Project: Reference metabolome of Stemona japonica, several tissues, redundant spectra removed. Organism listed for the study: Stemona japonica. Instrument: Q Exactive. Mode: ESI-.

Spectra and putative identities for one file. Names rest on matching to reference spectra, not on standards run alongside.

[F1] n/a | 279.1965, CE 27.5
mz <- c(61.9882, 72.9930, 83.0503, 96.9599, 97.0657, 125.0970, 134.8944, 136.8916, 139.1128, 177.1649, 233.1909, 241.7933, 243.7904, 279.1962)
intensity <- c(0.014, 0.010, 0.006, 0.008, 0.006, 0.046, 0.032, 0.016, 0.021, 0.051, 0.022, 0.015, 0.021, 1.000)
annotation <- c(NA, "C2HO3-", "C5H7O-", NA, "C6H9O-", "C8H13O-", NA, NA, "C9H15O-", "C13H21-", "C16H25O- (CH2O2 lost)", NA, NA, "precursor")
Result: Composition C17H27O3-; not identified further.

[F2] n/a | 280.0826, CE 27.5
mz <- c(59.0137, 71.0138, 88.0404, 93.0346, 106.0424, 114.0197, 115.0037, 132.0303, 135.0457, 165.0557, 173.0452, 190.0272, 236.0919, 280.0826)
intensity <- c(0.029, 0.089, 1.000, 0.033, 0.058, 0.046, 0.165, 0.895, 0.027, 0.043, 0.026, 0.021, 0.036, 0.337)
annotation <- c(NA, "C3H3O2-", "C3H6NO2-", NA, NA, "C4H4NO3-", "C4H3O4-", "C4H6NO4-", NA, "C9H9O3-", NA, NA, NA, "precursor")
Result: C13H14NO6-; most likely C13H15NO6 as [M-H]-. No structure assigned. Likely class: Carboxylic acids and derivatives.
Ranked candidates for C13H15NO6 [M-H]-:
  48% 2-[[2-(4-methoxyphenyl)acetyl]amino]butanedioic acid, COc1ccc(CC(=O)NC(CC(=O)O)C(=O)O)cc1
  52% other

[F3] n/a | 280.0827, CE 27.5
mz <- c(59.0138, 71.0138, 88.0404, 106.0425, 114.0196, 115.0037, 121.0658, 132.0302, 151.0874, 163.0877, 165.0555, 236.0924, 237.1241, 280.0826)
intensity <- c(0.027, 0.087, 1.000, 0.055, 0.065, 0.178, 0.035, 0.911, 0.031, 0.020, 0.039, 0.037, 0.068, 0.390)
annotation <- c(NA, "C3H3O2-", "C3H6NO2-", NA, "C4H4NO3-", "C4H3O4-", NA, "C4H6NO4-", NA, NA, NA, NA, NA, "precursor")
Result: C13H14NO6-; most likely C13H15NO6 as [M-H]-. No structure assigned. Likely class: Carboxylic acids and derivatives.
Ranked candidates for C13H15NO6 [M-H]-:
  48% 2-[[2-(4-methoxyphenyl)acetyl]amino]butanedioic acid, COc1ccc(CC(=O)NC(CC(=O)O)C(=O)O)cc1
  52% other

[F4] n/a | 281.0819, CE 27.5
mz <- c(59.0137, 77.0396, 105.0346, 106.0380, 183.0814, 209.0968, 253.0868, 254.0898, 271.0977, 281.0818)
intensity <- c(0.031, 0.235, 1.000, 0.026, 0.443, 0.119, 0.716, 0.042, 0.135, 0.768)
annotation <- c(NA, "C6H5-", "C7H5O-", NA, "C13H11O- (C4H2O3 lost)", "C15H13O- (C2O3 lost)", "C16H13O3- (CO lost)", NA, NA, "precursor")
Result: C17H13O4-; most likely C17H14O4 as [M-H]-. No structure assigned.
Ranked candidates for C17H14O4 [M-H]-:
  10% 6-methyl-5,5-diphenyl-1,4-dioxane-2,3-dione, CC1OC(=O)C(=O)OC1(c1ccccc1)c1ccccc1
  5% 4-benzhydryloxy-4-oxobut-2-enoic acid, O=C(O)C=CC(=O)OC(c1ccccc1)c1ccccc1
  3% Cryptocaryone, O=C1CC2C(=C(O)C=Cc3ccccc3)C(=O)C=CC2O1
  82% other

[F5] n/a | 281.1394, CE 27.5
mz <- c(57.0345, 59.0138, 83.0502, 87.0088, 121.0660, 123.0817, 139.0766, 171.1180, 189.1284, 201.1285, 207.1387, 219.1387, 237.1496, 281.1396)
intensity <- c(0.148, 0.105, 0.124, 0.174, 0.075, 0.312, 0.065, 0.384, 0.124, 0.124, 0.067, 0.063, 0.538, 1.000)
annotation <- c("C3H5O-", "C2H3O2-", "C5H7O-", "C3H3O3-", "C8H9O-", "C8H11O-", "C8H11O2-", "C13H15-", "C13H17O- (C2H4O4 lost)", "C14H17O- (CH4O4 lost)", "C13H19O2- (C2H2O3 lost)", "C14H19O2- (CH2O3 lost)", "C14H21O3- (CO2 lost)", "precursor")
Result: C15H21O5-; most likely C15H22O5 as [M-H]-. No structure assigned. Likely class: Prenol lipids.
Ranked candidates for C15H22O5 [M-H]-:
  43% CC(C=CC1(O)C2(C)COC1(C)CC(O)C2)=CC(=O)O
  9% CC(C=CC1CC2(CO2)CC(CC(=O)O)O1)=CCCO
  48% other

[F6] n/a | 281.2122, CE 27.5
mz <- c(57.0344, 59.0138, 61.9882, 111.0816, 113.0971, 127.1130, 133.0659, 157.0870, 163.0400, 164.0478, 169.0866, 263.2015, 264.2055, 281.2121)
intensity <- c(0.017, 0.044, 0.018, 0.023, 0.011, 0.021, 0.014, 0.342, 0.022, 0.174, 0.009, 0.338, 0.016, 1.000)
annotation <- c("C3H5O-", "C2H3O2-", NA, "C7H11O-", NA, "C8H15O-", "C9H9O-", "C8H13O3-", NA, NA, NA, "C17H27O2- (H2O lost)", NA, "precursor")
Result: Composition C17H29O3-; not identified further. Likely class: Fatty Acyls.

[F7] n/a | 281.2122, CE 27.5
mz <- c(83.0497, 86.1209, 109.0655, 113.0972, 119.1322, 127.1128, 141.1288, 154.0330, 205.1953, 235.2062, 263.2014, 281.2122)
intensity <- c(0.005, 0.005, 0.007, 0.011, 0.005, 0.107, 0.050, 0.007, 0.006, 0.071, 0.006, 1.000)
annotation <- c("C5H7O-", NA, "C7H9O-", "C7H13O-", NA, "C8H15O-", "C9H17O-", NA, "C15H25- (C2H4O3 lost)", "C16H27O- (CH2O2 lost)", "C17H27O2- (H2O lost)", "precursor")
Result: Composition C17H29O3-; not identified further. Likely class: Fatty Acyls.

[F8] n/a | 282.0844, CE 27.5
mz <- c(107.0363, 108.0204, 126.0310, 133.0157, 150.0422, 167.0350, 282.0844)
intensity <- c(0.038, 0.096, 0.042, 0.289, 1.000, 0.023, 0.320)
annotation <- c("C4H3N4-", "C4H2N3O-", "C4H4N3O2-", NA, "C5H4N5O- (piece *n1cnc2c(=O)nc(N)[nH]c21)", NA, "precursor")
Result: Level 2: Guanosine | C10H13N5O5 | [M-H]- | Nc1nc(=O)c2ncn(C3OC(CO)C(O)C3O)c2[nH]1 Regioisomers cannot be ruled out by MS2. Class: Nucleosides, nucleotides, and analogues > Purine nucleosides.

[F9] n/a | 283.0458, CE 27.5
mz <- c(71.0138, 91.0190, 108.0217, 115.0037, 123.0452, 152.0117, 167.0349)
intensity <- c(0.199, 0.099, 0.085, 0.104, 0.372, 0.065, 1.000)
annotation <- c("C3H3O2-", NA, NA, "C4H3O4-", "C7H7O2-", NA, "C8H7O4-")
Result: C12H11O8-; most likely C12H12O8 as [M-H]-. No structure assigned. Likely class: Benzene and substituted derivatives.
Ranked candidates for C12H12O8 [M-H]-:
  21% COc1cc(C(=O)OC(CC(=O)O)C(=O)O)ccc1O (in silico)
  79% other

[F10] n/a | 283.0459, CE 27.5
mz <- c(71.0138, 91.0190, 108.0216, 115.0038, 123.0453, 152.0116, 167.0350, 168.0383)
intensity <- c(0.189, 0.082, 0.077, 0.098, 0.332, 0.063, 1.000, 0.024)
annotation <- c("C3H3O2-", NA, NA, "C4H3O4-", "C7H7O2-", NA, "C8H7O4-", NA)
Result: C12H11O8-; most likely C12H12O8 as [M-H]-. No structure assigned. Likely class: Benzene and substituted derivatives.
Ranked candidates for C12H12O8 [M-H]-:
  21% COc1cc(C(=O)OC(CC(=O)O)C(=O)O)ccc1O (in silico)
  79% other

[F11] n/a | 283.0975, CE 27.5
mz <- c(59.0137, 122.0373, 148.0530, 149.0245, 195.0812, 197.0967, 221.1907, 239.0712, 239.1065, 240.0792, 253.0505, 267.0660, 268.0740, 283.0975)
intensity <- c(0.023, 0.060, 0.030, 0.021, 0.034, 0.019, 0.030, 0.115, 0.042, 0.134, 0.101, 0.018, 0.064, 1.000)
annotation <- c("C2H3O2-", "C7H6O2-•", "C9H8O2-•", "C8H5O3-", "C14H11O- (C3H4O3 lost)", "C14H13O- (C3H2O3 lost)", NA, "C15H11O3- (C2H4O lost)", NA, "C15H12O3-•", "C15H9O4- (C2H6 lost)", "C16H11O4- (CH4 lost)", "C16H12O4-•", "precursor")
Result: C17H15O4-; most likely C17H16O4 as [M-H]-. No structure assigned.

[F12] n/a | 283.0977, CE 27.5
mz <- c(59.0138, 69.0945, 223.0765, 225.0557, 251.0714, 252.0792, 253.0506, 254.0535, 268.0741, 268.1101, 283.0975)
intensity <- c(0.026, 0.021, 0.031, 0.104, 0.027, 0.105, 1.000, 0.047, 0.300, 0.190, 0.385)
annotation <- c(NA, NA, NA, "C14H9O3- (C3H6O lost)", NA, "C16H12O3-•", "C15H9O4- (C2H6 lost)", NA, "C16H12O4-•", NA, "precursor")
Result: C17H15O4-; most likely C17H16O4 as [M-H]-. No structure assigned.
Ranked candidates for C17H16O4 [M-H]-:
  7% Isobatatasin I, COc1cc(OC)c2c(ccc3cc(O)c(OC)cc32)c1
  6% Batatasin I, COc1cc(OC)c2c(ccc3cc(OC)c(O)cc32)c1
  87% other

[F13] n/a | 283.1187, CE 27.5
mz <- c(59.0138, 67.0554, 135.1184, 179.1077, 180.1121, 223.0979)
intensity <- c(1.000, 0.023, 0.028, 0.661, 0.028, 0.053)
annotation <- c("C2H3O2-", NA, NA, "C11H15O2-", NA, "C12H15O4- (C2H4O2 lost)")
Result: C14H19O6-; most likely C14H20O6 as [M-H]-. No structure assigned.

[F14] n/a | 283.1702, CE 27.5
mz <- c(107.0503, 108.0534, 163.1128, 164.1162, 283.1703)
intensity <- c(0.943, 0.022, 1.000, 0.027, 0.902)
annotation <- c("C7H7O-", NA, "C11H15O-", NA, "precursor")
Result: C19H23O2-; most likely C19H24O2 as [M-H]-. No structure assigned. Likely class: Benzene and substituted derivatives.
Ranked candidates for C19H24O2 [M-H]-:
  47% Cc1ccc(O)c(Cc2cc(C)cc(C(C)(C)C)c2O)c1
  53% other

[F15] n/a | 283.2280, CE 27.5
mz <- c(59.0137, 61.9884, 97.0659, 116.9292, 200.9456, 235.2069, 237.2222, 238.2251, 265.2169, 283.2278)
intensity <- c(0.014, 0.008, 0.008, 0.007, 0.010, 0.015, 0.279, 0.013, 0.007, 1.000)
annotation <- c("C2H3O2-", NA, NA, NA, NA, "C16H27O- (CH4O2 lost)", "C16H29O- (CH2O2 lost)", NA, NA, "precursor")
Result: Composition C17H31O3-; not identified further. Likely class: Fatty Acyls.

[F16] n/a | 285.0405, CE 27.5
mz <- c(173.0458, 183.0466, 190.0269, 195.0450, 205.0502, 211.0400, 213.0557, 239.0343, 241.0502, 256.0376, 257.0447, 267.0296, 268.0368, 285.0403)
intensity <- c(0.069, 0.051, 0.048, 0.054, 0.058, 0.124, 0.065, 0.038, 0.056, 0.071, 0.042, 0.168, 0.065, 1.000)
annotation <- c(NA, NA, "C10H6O4-•", "C13H7O2- (C2H2O4 lost)", NA, "C13H7O3- (C2H2O3 lost)", "C13H9O3- (C2O3 lost)", NA, "C14H9O4- (CO2 lost)", "C14H8O5-•", "C14H9O5- (CO lost)", NA, "C15H8O5-•", "precursor")
Result: Composition C15H9O6-; not identified further.

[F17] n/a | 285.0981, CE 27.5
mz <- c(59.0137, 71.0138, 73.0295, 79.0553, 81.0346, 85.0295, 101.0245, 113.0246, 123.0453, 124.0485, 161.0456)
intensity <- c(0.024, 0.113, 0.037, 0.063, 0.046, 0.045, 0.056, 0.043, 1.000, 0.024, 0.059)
annotation <- c(NA, "C3H3O2-", NA, "C6H7-", "C5H5O-", "C4H5O2-", "C4H5O3-", "C5H5O3-", "C7H7O2-", NA, "C6H9O5-")
Result: C13H17O7-; most likely C13H18O7 as [M-H]-. No structure assigned.
Ranked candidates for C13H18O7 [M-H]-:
  4% OCC1OC(OCc2cccc(O)c2)C(O)C(O)C1O
  4% Gastrodin, OCc1ccc(OC2OC(CO)C(O)C(O)C2O)cc1
  3% OCc1cccc(OC2C(O)OC(CO)C(O)C2O)c1
  89% other

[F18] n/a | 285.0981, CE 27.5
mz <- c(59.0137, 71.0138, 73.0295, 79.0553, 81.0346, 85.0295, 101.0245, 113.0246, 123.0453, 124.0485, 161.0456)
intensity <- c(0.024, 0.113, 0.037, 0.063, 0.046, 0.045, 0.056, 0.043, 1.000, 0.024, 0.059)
annotation <- c(NA, "C3H3O2-", NA, "C6H7-", "C5H5O-", "C4H5O2-", "C4H5O3-", "C5H5O3-", "C7H7O2-", NA, "C6H9O5-")
Result: C13H17O7-; most likely C13H18O7 as [M-H]-. No structure assigned.
Ranked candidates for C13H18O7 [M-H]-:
  4% OCC1OC(OCc2cccc(O)c2)C(O)C(O)C1O
  4% Gastrodin, OCc1ccc(OC2OC(CO)C(O)C(O)C2O)cc1
  3% OCc1cccc(OC2C(O)OC(CO)C(O)C2O)c1
  89% other

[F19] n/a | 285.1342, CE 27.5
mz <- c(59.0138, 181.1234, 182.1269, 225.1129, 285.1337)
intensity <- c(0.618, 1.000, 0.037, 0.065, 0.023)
annotation <- c("C2H3O2-", "C11H17O2-", NA, "C12H17O4- (C2H4O2 lost)", "precursor")
Result: C14H21O6-; most likely C14H22O6 as [M-H]-. No structure assigned.
Ranked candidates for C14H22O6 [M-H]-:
  13% CC(=O)OC(CC(=O)O)C(C)CC=CCC(C)C(=O)O (in silico)
  87% other

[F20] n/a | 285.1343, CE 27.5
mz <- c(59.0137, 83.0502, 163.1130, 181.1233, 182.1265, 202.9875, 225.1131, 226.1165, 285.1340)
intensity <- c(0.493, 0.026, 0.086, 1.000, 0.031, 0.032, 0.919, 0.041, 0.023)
annotation <- c("C2H3O2-", NA, "C11H15O-", "C11H17O2-", NA, NA, "C12H17O4- (C2H4O2 lost)", NA, "precursor")
Result: Composition C14H21O6-; not identified further.

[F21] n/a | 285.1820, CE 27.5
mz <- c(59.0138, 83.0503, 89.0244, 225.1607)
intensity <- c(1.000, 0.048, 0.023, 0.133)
annotation <- c("C2H3O2-", "C5H7O-", NA, "C12H21N2O2- (C2H4O2 lost)")
Result: Composition C14H25N2O4-; not identified further.

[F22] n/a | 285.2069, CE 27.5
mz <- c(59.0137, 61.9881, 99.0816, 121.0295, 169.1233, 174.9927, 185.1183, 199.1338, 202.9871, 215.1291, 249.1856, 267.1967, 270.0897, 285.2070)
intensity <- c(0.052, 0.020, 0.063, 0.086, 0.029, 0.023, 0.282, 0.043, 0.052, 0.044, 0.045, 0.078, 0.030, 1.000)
annotation <- c("C2H3O2-", NA, "C6H11O-", "C7H5O2-", "C10H17O2-", NA, "C10H17O3-", "C11H19O3- (C5H10O lost)", NA, "C11H19O4- (C5H10 lost)", "C16H25O2- (2 H2O lost)", "C16H27O3- (H2O lost)", NA, "precursor")
Result: Composition C16H29O4-; not identified further.

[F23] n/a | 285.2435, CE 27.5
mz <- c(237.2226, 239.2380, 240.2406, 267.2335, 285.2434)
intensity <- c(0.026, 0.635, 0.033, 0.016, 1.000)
annotation <- c("C16H29O- (CH4O2 lost)", "C16H31O- (CH2O2 lost)", NA, NA, "precursor")
Result: Composition C17H33O3-; not identified further. Likely class: Fatty Acyls.

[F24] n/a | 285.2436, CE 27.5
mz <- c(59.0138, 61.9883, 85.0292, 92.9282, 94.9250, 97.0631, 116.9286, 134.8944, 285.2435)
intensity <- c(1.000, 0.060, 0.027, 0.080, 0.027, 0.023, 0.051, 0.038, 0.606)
annotation <- c("C2H3O2-", NA, NA, NA, NA, NA, NA, NA, "precursor")
Result: Composition C17H33O3-; not identified further.

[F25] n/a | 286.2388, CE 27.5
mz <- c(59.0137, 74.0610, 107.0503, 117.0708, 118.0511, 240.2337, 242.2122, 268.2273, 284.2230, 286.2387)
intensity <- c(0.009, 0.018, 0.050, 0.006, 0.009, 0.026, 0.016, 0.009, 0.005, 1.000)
annotation <- c("C2H3O2-", "C3H8NO-", "C7H7O-", "C9H9-", "C4H8NO3-", "C15H30NO- (CH2O2 lost)", "C14H28NO2- (C2H4O lost)", NA, NA, "precursor")
Result: Composition C16H32NO3-; not identified further.

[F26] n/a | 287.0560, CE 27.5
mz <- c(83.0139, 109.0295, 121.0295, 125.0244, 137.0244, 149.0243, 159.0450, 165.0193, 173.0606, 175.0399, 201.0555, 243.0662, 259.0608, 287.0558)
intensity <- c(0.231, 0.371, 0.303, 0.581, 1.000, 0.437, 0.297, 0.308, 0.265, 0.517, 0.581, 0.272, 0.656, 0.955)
annotation <- c("C4H3O2-", "C6H5O2-", "C7H5O2-", "C6H5O3-", "C7H5O3-", "C8H5O3-", "C10H7O2-", "C8H5O4-", "C11H9O2-", "C10H7O3-", "C12H9O3- (C3H2O3 lost)", "C14H11O4- (CO2 lost)", "C14H11O5- (CO lost)", "precursor")
Result: Composition C15H11O6-; not identified further.

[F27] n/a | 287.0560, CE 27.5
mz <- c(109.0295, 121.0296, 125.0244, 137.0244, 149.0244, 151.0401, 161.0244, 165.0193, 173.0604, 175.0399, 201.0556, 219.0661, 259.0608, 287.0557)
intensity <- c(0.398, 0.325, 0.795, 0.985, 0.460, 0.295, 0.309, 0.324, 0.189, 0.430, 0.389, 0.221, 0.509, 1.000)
annotation <- c("C6H5O2-", "C7H5O2-", "C6H5O3-", "C7H5O3-", "C8H5O3-", "C8H7O3-", "C9H5O3-", "C8H5O4-", "C11H9O2-", "C10H7O3-", "C12H9O3- (C3H2O3 lost)", NA, "C14H11O5- (CO lost)", "precursor")
Result: Composition C15H11O6-; not identified further.

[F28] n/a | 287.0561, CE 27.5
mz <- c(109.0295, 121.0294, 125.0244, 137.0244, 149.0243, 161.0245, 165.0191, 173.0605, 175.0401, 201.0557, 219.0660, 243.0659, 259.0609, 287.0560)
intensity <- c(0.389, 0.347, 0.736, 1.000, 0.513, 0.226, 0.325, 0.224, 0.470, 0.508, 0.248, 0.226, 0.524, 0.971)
annotation <- c("C6H5O2-", "C7H5O2-", "C6H5O3-", "C7H5O3-", "C8H5O3-", "C9H5O3-", "C8H5O4-", "C11H9O2-", "C10H7O3-", "C12H9O3- (C3H2O3 lost)", NA, "C14H11O4- (CO2 lost)", NA, "precursor")
Result: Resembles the [M-H]- spectrum of 3`,4,4`,5,7-Pentahydroxyflavan (Oc1cc(O)c2c(c1)OC(c1ccc(O)c(O)c1)CC2O, m/z 289.0718); the precursor differs by -H2. Formula C15H12O6, [M-H]-. The scaffold is a hypothesis.

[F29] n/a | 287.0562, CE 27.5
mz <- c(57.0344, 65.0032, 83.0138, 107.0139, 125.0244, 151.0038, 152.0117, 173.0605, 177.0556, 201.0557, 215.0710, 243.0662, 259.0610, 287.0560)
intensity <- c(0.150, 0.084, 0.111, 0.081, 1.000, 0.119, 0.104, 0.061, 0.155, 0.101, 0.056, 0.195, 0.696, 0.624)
annotation <- c("C3H5O-", "C4HO-", "C4H3O2-", NA, "C6H5O3-", NA, "C7H4O4-•", "C11H9O2-", NA, "C12H9O3- (C3H2O3 lost)", "C13H11O3- (C2O3 lost)", "C14H11O4- (CO2 lost)", "C14H11O5- (CO lost)", "precursor")
Result: Dihydrokaempferol, C15H12O6, [M-H]-, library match (level 2). SMILES O=C1c2c(O)cc(O)cc2OC(c2ccc(O)cc2)C1O Ambiguous: Maesopsin (O=C1c2c(O)cc(O)cc2OC1(O)Cc1ccc(O)cc1) fits too. (Phenylpropanoids and polyketides > Flavonoids)

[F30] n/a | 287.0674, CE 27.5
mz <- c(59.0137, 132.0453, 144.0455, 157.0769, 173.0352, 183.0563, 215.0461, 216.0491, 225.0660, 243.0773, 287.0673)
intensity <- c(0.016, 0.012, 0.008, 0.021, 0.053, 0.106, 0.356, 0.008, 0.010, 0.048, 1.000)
annotation <- c("C2H3O2-", NA, NA, "C10H9N2-", "C9H5N2O2-", "C11H7N2O-", "C11H7N2O3- (C3H4O2 lost)", NA, NA, "C13H11N2O3- (CO2 lost)", "precursor")
Result: Tentative composition C14H11N2O5-.
